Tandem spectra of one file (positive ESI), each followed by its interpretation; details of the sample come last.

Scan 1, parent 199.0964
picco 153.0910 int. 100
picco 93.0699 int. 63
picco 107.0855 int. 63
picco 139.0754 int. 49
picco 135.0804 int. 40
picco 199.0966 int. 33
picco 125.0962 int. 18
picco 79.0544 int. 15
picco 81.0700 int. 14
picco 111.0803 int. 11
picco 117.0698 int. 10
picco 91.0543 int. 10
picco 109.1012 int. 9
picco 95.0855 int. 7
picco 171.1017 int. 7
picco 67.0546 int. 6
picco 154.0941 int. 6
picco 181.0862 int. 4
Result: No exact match. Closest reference: Hydroxyphenyllactic acid, O=C(O)C(O)Cc1ccc(O)cc1 ([M+H]+ 183.0652), shifted by +16.0313 (+CH4). Formula C10H14O4, [M+H]+. The link is tentative. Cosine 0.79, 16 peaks. Elutes at 2.4 min.
Peak formulas, by exact mass: 67.0546 C5H7+ | 79.0544 C6H7+ | 81.0700 C6H9+ | 91.0543 C7H7+ | 93.0699 C7H9+ | 95.0855 C7H11+ | 107.0855 C8H11+ (C2H4O4 lost) | 109.1012 C8H13+ (C2H2O4 lost) | 111.0803 C7H11O+ (C3H4O3 lost) | 125.0962 C8H13O+ (C2H2O3 lost) | 135.0804 C9H11O+ (CH2O2 + H2O lost) | 139.0754 C8H11O2+ (C2H4O2 lost) | 153.0910 C9H13O2+ (CH2O2 lost) | 181.0862 C10H13O3+ (H2O lost) | 199.0966 C10H15O4+ precursor

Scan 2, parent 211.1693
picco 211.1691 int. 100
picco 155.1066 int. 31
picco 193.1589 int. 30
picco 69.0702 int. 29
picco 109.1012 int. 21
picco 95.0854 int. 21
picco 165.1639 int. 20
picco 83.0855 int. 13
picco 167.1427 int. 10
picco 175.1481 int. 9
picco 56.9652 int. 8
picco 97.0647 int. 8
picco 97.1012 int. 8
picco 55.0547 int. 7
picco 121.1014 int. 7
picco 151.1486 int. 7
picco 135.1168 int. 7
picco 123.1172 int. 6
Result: Ion C13H23O2+, likely [M+H]+ of C13H22O2; structure open. Confidence 0.71. Elutes at 2.5 min.
Peak formulas, by exact mass: 55.0547 C4H7+ | 69.0702 C5H9+ | 83.0855 C6H11+ | 95.0854 C7H11+ | 97.0647 C6H9O+ | 97.1012 C7H13+ | 109.1012 C8H13+ | 121.1014 C9H13+ (C4H10O2 lost) | 123.1172 C9H15+ (C4H8O2 lost) | 135.1168 C10H15+ (C3H8O2 lost) | 151.1486 C11H19+ (C2H4O2 lost) | 155.1066 C9H15O2+ (C4H8 lost) | 165.1639 C12H21+ (CH2O2 lost) | 167.1427 C11H19O+ (C2H4O lost) | 175.1481 C13H19+ (2 H2O lost) | 193.1589 C13H21O+ (H2O lost) | 211.1691 C13H23O2+ precursor

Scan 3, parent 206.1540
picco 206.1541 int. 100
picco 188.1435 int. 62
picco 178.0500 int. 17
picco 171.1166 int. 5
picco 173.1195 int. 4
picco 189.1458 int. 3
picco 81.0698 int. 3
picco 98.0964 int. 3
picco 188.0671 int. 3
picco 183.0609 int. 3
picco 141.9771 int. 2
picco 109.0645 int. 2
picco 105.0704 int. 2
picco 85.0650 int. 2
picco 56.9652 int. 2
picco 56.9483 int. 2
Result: Composition C13H20NO+; not identified further. Confidence 0.99. Elutes at 2.5 min.
Peak formulas, by exact mass: 81.0698 C6H9+ | 98.0964 C6H12N+ | 171.1166 C13H15+ (H2O + NH3 lost) | 188.1435 C13H18N+ (H2O lost) | 206.1541 C13H20NO+ precursor

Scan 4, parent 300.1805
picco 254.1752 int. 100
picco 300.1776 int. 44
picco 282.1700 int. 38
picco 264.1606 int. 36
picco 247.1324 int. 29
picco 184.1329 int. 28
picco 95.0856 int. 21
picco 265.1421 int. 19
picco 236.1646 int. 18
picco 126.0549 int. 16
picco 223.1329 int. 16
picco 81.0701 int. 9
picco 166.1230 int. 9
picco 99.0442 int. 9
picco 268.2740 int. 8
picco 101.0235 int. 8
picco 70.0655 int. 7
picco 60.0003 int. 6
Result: Composition C15H26NO5+; not identified further. Confidence 0.99. Elutes at 2.5 min.
Peak formulas, by exact mass: 70.0655 C4H8N+ | 81.0701 C6H9+ | 95.0856 C7H11+ | 99.0442 C5H7O2+ | 101.0235 C4H5O3+ | 126.0549 C6H8NO2+ | 166.1230 C10H16NO+ | 184.1329 C10H18NO2+ | 223.1329 C13H19O3+ (C2H7NO2 lost) | 236.1646 C14H22NO2+ (CH2O2 + H2O lost) | 247.1324 C15H19O3+ (2 H2O + NH3 lost) | 254.1752 C14H24NO3+ (CH2O2 lost) | 282.1700 C15H24NO4+ (H2O lost) | 300.1776 C15H26NO5+ precursor

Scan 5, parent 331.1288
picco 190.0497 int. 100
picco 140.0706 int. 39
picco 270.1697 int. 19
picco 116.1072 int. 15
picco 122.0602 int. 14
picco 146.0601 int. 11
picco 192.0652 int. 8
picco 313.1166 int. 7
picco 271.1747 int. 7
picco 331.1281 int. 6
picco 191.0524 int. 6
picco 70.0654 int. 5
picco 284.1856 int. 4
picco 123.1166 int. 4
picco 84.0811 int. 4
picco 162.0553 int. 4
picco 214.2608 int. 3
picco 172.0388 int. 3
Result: C17H19N2O5+ fits the precursor and fragments; [M+H]+ of C17H18N2O5. Structure not assigned. Elutes at 2.6 min.
Peak formulas, by exact mass: 70.0654 C4H8N+ | 84.0811 C5H10N+ | 122.0602 C7H8NO+ | 123.1166 C9H15+ | 140.0706 C7H10NO2+ | 146.0601 C9H8NO+ | 190.0497 C10H8NO3+ | 192.0652 C10H10NO3+ | 331.1281 C17H19N2O5+ precursor

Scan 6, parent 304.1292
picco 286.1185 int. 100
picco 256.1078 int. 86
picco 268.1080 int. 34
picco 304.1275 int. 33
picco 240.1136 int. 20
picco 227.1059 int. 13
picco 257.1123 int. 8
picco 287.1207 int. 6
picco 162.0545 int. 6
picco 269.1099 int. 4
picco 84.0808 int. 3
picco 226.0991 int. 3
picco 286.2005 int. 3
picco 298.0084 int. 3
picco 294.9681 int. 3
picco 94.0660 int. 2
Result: Best ion formula, uncertain: C15H18N3O4+. Confidence 0.84. Elutes at 2.7 min.
Peak formulas, by exact mass: 162.0545 C9H8NO2+ | 240.1136 C14H14N3O+ (CH2O2 + H2O lost) | 256.1078 C14H14N3O2+ (CH4O2 lost) | 268.1080 C15H14N3O2+ (2 H2O lost) | 286.1185 C15H16N3O3+ (H2O lost) | 304.1275 C15H18N3O4+ precursor

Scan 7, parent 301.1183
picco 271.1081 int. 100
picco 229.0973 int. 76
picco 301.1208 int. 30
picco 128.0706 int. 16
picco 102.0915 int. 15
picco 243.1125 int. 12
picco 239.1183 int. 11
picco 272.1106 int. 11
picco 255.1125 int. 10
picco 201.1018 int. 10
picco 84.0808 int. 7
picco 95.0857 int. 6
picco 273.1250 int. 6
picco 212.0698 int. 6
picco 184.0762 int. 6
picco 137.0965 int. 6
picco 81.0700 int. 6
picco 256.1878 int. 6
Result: Best ion formula, uncertain: C16H17N2O4+. This ion alone may not settle the call. Confidence 0.74. Elutes at 2.7 min.
Peak formulas, by exact mass: 81.0700 C6H9+ | 84.0808 C5H10N+ | 95.0857 C7H11+ | 128.0706 C6H10NO2+ | 137.0965 C9H13O+ | 184.0762 C12H10NO+ | 201.1018 C12H13N2O+ | 212.0698 C13H10NO2+ (C3H7NO2 lost) | 229.0973 C13H13N2O2+ (C3H4O2 lost) | 239.1183 C15H15N2O+ (CH2O3 lost) | 243.1125 C14H15N2O2+ (C2H2O2 lost) | 255.1125 C15H15N2O2+ (CH2O2 lost) | 271.1081 C15H15N2O3+ (CH2O lost) | 301.1208 C16H17N2O4+ precursor

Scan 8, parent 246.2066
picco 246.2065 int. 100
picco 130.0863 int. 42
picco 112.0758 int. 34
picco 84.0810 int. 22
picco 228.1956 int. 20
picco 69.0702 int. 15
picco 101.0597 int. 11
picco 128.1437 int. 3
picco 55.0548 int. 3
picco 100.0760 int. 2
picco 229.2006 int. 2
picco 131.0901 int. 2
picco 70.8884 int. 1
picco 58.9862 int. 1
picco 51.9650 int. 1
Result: Ion C13H28NO3+, likely [M+H]+ of C13H27NO3; structure open. Confidence 0.99. Elutes at 2.8 min.
Peak formulas, by exact mass: 55.0548 C4H7+ | 69.0702 C5H9+ | 84.0810 C5H10N+ | 100.0760 C5H10NO+ | 101.0597 C5H9O2+ | 112.0758 C6H10NO+ | 128.1437 C8H18N+ | 130.0863 C6H12NO2+ | 228.1956 C13H26NO2+ (H2O lost) | 246.2065 C13H28NO3+ precursor

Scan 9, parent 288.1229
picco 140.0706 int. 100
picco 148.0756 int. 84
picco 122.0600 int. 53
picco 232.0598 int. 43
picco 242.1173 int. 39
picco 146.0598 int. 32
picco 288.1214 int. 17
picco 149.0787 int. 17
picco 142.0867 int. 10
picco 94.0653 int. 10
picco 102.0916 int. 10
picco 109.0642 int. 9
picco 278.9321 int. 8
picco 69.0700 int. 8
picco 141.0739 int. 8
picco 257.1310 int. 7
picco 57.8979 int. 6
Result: Ion C16H18NO4+, likely [M+H]+ of C16H17NO4; structure open. Confidence 0.70. Elutes at 2.9 min.
Peak formulas, by exact mass: 69.0700 C5H9+ | 94.0653 C6H8N+ | 102.0916 C5H12NO+ | 109.0642 C7H9O+ | 122.0600 C7H8NO+ | 140.0706 C7H10NO2+ | 142.0867 C7H12NO2+ | 146.0598 C9H8NO+ | 148.0756 C9H10NO+ | 232.0598 C12H10NO4+ (C4H8 lost) | 242.1173 C15H16NO2+ (CH2O2 lost) | 288.1214 C16H18NO4+ precursor

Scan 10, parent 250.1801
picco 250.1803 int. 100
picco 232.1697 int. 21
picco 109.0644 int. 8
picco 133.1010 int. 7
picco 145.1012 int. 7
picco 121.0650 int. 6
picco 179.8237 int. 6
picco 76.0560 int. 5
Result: Composition C15H24NO2+; not identified further. Confidence 0.96. Elutes at 3.0 min.
Peak formulas, by exact mass: 109.0644 C7H9O+ | 121.0650 C8H9O+ | 133.1010 C10H13+ | 145.1012 C11H13+ | 232.1697 C15H22NO+ (H2O lost) | 250.1803 C15H24NO2+ precursor
Structure candidates for C15H23NO2 [M+H]+, most likely first: 0.14 N-Desmethyltramadol, CNCC1CCCCC1(O)c1cccc(OC)c1 | 0.06 N,N-Didesmethylvenlafaxine, COc1ccc(C(CN)C2(O)CCCCC2)cc1 | 0.80 not listed

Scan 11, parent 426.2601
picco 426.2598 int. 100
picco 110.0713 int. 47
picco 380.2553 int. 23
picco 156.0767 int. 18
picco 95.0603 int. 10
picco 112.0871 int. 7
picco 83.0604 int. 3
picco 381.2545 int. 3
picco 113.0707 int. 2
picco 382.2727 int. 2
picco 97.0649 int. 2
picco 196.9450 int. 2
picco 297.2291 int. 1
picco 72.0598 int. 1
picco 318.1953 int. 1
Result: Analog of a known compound (CC(C)=CCCC(C)CNC(Cc1cnc[nH]1)C(=O)O); mass difference +146.0579, +C6H10O4. Ion C21H36N3O6+, neutral C21H35N3O6. The formula is firmer than the structure. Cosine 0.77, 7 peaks. Elutes at 3.0 min.
Peak formulas, by exact mass: 83.0604 C4H7N2+ | 95.0603 C5H7N2+ | 110.0713 C5H8N3+ | 112.0871 C5H10N3+ | 156.0767 C6H10N3O2+ | 380.2553 C20H34N3O4+ (CH2O2 lost) | 426.2598 C21H36N3O6+ precursor

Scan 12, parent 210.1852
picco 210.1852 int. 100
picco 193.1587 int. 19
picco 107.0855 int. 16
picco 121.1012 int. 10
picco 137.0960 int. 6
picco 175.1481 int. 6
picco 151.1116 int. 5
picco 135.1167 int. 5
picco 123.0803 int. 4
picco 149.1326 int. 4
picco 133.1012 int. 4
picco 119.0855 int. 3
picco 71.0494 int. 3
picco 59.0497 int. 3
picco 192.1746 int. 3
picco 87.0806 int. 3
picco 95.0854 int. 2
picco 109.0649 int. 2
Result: Ion C13H24NO+, likely [M+H]+ of C13H23NO; structure open. Confidence 0.71. Elutes at 3.1 min.
Peak formulas, by exact mass: 59.0497 C3H7O+ | 71.0494 C4H7O+ | 87.0806 C5H11O+ | 95.0854 C7H11+ | 107.0855 C8H11+ | 109.0649 C7H9O+ | 121.1012 C9H13+ (C4H11NO lost) | 123.0803 C8H11O+ (C5H13N lost) | 133.1012 C10H13+ (C3H11NO lost) | 135.1167 C10H15+ (C3H9NO lost) | 137.0960 C9H13O+ (C4H11N lost) | 149.1326 C11H17+ (C2H7NO lost) | 151.1116 C10H15O+ (C3H9N lost) | 175.1481 C13H19+ (H2O + NH3 lost) | 192.1746 C13H22N+ (H2O lost) | 193.1587 C13H21O+ (NH3 lost) | 210.1852 C13H24NO+ precursor

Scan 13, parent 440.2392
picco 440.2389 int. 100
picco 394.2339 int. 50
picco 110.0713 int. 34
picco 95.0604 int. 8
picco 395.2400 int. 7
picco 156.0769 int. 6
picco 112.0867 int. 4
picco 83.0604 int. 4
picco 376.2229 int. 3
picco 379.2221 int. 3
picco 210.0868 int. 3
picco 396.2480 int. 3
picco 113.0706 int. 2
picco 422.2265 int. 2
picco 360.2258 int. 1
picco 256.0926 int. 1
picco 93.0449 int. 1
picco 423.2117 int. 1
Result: Ion C21H34N3O7+, likely [M+H]+ of C21H33N3O7; structure open. Confidence 0.85. Elutes at 3.1 min.
Peak formulas, by exact mass: 83.0604 C4H7N2+ | 95.0604 C5H7N2+ | 110.0713 C5H8N3+ | 112.0867 C5H10N3+ | 113.0706 C5H9N2O+ | 156.0769 C6H10N3O2+ | 210.0868 C9H12N3O3+ | 376.2229 C20H30N3O4+ (CH2O2 + H2O lost) | 379.2221 C20H31N2O5+ (CH3NO2 lost) | 394.2339 C20H32N3O5+ (CH2O2 lost) | 440.2389 C21H34N3O7+ precursor

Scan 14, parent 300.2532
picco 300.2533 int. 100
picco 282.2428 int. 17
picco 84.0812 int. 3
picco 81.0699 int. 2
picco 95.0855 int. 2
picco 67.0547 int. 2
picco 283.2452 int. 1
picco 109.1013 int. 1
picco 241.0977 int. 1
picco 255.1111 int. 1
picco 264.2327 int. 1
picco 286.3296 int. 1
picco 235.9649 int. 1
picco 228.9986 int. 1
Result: Ion C17H34NO3+, likely [M+H]+ of C17H33NO3; structure open. Confidence 0.94. Elutes at 3.1 min.
Peak formulas, by exact mass: 67.0547 C5H7+ | 81.0699 C6H9+ | 84.0812 C5H10N+ | 95.0855 C7H11+ | 109.1013 C8H13+ | 282.2428 C17H32NO2+ (H2O lost) | 300.2533 C17H34NO3+ precursor

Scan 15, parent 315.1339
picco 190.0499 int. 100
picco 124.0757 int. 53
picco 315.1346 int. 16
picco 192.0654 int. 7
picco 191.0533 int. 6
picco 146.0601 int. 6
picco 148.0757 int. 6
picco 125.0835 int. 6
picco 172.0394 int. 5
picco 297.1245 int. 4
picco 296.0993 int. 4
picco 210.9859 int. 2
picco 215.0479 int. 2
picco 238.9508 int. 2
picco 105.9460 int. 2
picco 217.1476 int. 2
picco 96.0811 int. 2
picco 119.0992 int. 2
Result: Ion C17H19N2O4+, likely [M+H]+ of C17H18N2O4; structure open. Confidence 0.74. Elutes at 3.1 min.
Peak formulas, by exact mass: 124.0757 C7H10NO+ | 146.0601 C9H8NO+ | 148.0757 C9H10NO+ | 172.0394 C10H6NO2+ | 190.0499 C10H8NO3+ | 192.0654 C10H10NO3+ | 315.1346 C17H19N2O4+ precursor

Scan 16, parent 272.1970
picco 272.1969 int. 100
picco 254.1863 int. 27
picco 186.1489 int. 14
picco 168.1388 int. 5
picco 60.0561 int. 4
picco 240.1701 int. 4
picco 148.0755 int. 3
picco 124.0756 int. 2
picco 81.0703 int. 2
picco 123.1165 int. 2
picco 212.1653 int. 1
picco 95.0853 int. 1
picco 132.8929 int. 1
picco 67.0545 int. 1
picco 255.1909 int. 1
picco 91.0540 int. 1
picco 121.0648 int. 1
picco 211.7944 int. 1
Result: C13H26N3O3+ fits the precursor and fragments; [M+H]+ of C13H25N3O3. Structure not assigned. Elutes at 3.2 min.
Peak formulas, by exact mass: 81.0703 C6H9+ | 95.0853 C7H11+ | 123.1165 C9H15+ | 124.0756 C7H10NO+ | 148.0755 C9H10NO+ | 168.1388 C10H18NO+ | 186.1489 C10H20NO2+ (C3H6N2O lost) | 212.1653 C12H22NO2+ (CH4N2O lost) | 240.1701 C12H22N3O2+ (CH4O lost) | 254.1863 C13H24N3O2+ (H2O lost) | 272.1969 C13H26N3O3+ precursor

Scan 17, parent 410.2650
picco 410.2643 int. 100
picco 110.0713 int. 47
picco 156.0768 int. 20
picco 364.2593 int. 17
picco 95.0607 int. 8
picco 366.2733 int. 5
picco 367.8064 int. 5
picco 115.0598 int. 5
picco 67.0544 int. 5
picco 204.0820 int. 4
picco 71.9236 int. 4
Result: Ion C21H36N3O5+, likely [M+H]+ of C21H35N3O5; structure open. Class: Carboxylic acids and derivatives. Confidence 0.93. Elutes at 3.3 min.
Peak formulas, by exact mass: 67.0544 C5H7+ | 95.0607 C5H7N2+ | 110.0713 C5H8N3+ | 156.0768 C6H10N3O2+ | 364.2593 C20H34N3O3+ (CH2O2 lost) | 410.2643 C21H36N3O5+ precursor
Structure candidates for C21H35N3O5 [M+H]+, most likely first: 0.21 O=C(O)CCCCCCCCCCCCCC(=O)NC(Cc1cnc[nH]1)C(=O)O (in silico) | 0.79 not listed

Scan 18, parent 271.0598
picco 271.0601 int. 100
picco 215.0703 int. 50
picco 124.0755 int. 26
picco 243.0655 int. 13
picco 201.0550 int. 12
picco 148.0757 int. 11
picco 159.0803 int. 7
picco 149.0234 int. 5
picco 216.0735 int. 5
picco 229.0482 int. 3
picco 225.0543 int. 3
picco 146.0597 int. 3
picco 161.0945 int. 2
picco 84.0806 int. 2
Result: Composition C15H11O5+; not identified further. Confidence 1.00. Elutes at 3.4 min.
Peak formulas, by exact mass: 149.0234 C8H5O3+ | 201.0550 C12H9O3+ (C3H2O2 lost) | 215.0703 C13H11O3+ (C2O2 lost) | 225.0543 C14H9O3+ (CH2O2 lost) | 243.0655 C14H11O4+ (CO lost) | 271.0601 C15H11O5+ precursor

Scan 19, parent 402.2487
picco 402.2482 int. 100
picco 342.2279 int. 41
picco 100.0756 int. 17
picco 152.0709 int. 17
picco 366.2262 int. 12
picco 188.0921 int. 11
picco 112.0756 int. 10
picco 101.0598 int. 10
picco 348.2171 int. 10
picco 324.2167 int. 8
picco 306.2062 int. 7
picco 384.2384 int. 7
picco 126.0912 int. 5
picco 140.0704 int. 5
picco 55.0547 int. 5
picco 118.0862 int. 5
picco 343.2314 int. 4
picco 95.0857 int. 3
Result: Ion C20H36NO7+, likely [M+H]+ of C20H35NO7; structure open. Confidence 0.85. Elutes at 3.5 min.
Peak formulas, by exact mass: 55.0547 C4H7+ | 95.0857 C7H11+ | 100.0756 C5H10NO+ | 101.0598 C5H9O2+ | 112.0756 C6H10NO+ | 118.0862 C5H12NO2+ | 126.0912 C7H12NO+ | 140.0704 C7H10NO2+ | 152.0709 C8H10NO2+ | 188.0921 C8H14NO4+ | 306.2062 C18H28NO3+ (C2H8O4 lost) | 324.2167 C18H30NO4+ (C2H6O3 lost) | 342.2279 C18H32NO5+ (C2H4O2 lost) | 348.2171 C20H30NO4+ (3 H2O lost) | 384.2384 C20H34NO6+ (H2O lost) | 402.2482 C20H36NO7+ precursor

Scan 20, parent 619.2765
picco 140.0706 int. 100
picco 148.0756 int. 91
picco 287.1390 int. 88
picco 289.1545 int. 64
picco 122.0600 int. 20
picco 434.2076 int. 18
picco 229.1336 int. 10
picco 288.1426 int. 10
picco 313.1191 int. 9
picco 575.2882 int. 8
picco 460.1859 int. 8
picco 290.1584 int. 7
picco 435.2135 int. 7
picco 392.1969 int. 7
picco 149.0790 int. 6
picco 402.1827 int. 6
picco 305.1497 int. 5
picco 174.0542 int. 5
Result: Ion C33H39N4O8+, likely [M+H]+ of C33H38N4O8; structure open. Class: Tetrapyrroles and derivatives. Confidence 0.90. Elutes at 3.5 min.
Peak formulas, by exact mass: 122.0600 C7H8NO+ | 140.0706 C7H10NO2+ | 148.0756 C9H10NO+ | 174.0542 C10H8NO2+ | 229.1336 C14H17N2O+ | 287.1390 C16H19N2O3+ | 289.1545 C16H21N2O3+ | 305.1497 C16H21N2O4+ | 313.1191 C17H17N2O4+ | 392.1969 C23H26N3O3+ | 434.2076 C25H28N3O4+ | 460.1859 C26H26N3O5+ | 575.2882 C32H39N4O6+ (CO2 lost)
Structure candidates for C33H38N4O8 [M+H]+, most likely first: 0.19 C=CC1=C(C)C(Cc2[nH]c(C3c4[nH]c(CC5NC(=O)C(C)=C5CCO)c(C)c4C(=O)C3C(=O)O)c(CCC(=O)O)c2C)NC1=O (in silico) | 0.81 not listed

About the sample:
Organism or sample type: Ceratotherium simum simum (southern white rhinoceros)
Mass spectrometer: Q Exactive
Latitude and longitude as deposited: 32.88 N, 117.23 W
Extract: methanol-water (1:1)
Method: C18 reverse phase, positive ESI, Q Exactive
Sex: female
Setting: zoo
Material: feces
Health: healthy
Title: SD Zoo - Rhino fecal samples 2019
MassIVE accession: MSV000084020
